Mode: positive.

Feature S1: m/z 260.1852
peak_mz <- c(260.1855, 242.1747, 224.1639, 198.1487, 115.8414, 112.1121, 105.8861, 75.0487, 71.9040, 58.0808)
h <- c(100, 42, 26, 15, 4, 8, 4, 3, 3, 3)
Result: The ion is C13H26NO4+. Retention 48 s.
Peaks: m/z 112.1121 C7H14N+; m/z 198.1487 C11H20NO2+; m/z 224.1639 C13H22NO2+; m/z 242.1747 C13H24NO3+; m/z 260.1855 C13H26NO4+ (precursor)

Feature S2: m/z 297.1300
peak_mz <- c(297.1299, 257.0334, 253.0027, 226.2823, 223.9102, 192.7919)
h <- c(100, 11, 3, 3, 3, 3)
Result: Unknown. Retention 51 s.

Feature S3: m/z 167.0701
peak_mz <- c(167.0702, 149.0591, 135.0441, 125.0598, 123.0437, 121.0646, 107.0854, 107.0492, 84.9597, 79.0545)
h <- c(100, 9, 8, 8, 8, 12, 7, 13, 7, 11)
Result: The ion is C9H11O3+. Retention 55 s.
Peaks: m/z 79.0545 C6H7+; m/z 107.0492 C7H7O+; m/z 121.0646 C8H9O+; m/z 123.0437 C7H7O2+; m/z 125.0598 C7H9O2+; m/z 135.0441 C8H7O2+; m/z 149.0591 C9H9O2+; m/z 167.0702 C9H11O3+ (precursor)

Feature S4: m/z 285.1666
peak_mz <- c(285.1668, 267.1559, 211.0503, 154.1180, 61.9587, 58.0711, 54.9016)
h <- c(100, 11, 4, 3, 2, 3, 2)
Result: Unknown. Retention 59 s.

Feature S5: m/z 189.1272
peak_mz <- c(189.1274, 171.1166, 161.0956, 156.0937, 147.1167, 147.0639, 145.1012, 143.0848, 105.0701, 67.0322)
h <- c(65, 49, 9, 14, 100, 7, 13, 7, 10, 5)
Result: The ion is C13H17O+. Retention 64 s.
Peaks: m/z 105.0701 C8H9+; m/z 143.0848 C11H11+; m/z 145.1012 C11H13+; m/z 147.1167 C11H15+; m/z 156.0937 C12H12+•; m/z 161.0956 C11H13O+; m/z 171.1166 C13H15+; m/z 189.1274 C13H17O+ (precursor)

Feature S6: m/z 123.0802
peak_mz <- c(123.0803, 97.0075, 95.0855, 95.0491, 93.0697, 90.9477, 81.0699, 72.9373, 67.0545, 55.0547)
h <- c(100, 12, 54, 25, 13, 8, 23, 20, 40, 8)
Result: The ion is C8H11O+. Retention 68 s.
Peaks: m/z 55.0547 C4H7+; m/z 67.0545 C5H7+; m/z 81.0699 C6H9+; m/z 93.0697 C7H9+; m/z 95.0491 C6H7O+; m/z 95.0855 C7H11+; m/z 123.0803 C8H11O+ (precursor)

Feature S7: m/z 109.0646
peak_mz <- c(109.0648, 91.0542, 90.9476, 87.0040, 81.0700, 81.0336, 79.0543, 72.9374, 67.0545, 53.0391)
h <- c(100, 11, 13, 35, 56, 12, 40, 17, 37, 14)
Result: The ion is C7H9O+. Possibly formed in the source. Retention 69 s.
Peaks: m/z 53.0391 C4H5+; m/z 67.0545 C5H7+; m/z 79.0543 C6H7+; m/z 81.0336 C5H5O+; m/z 81.0700 C6H9+; m/z 91.0542 C7H7+; m/z 109.0648 C7H9O+ (precursor)

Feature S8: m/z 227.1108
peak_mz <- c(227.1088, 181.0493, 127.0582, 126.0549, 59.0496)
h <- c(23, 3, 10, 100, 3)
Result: No annotation. Retention 77 s.

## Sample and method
Sample origin: Homo sapiens
MS platform: Q Exactive
Treatment: baseline (normal sleep)
Extract: ethanol-water (9:1)
Material: stool
Method: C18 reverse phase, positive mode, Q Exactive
Time: visit 1
Data set: ONR Primary - Stool
Keywords: metabolomics, GNPS, Humans, Sleep
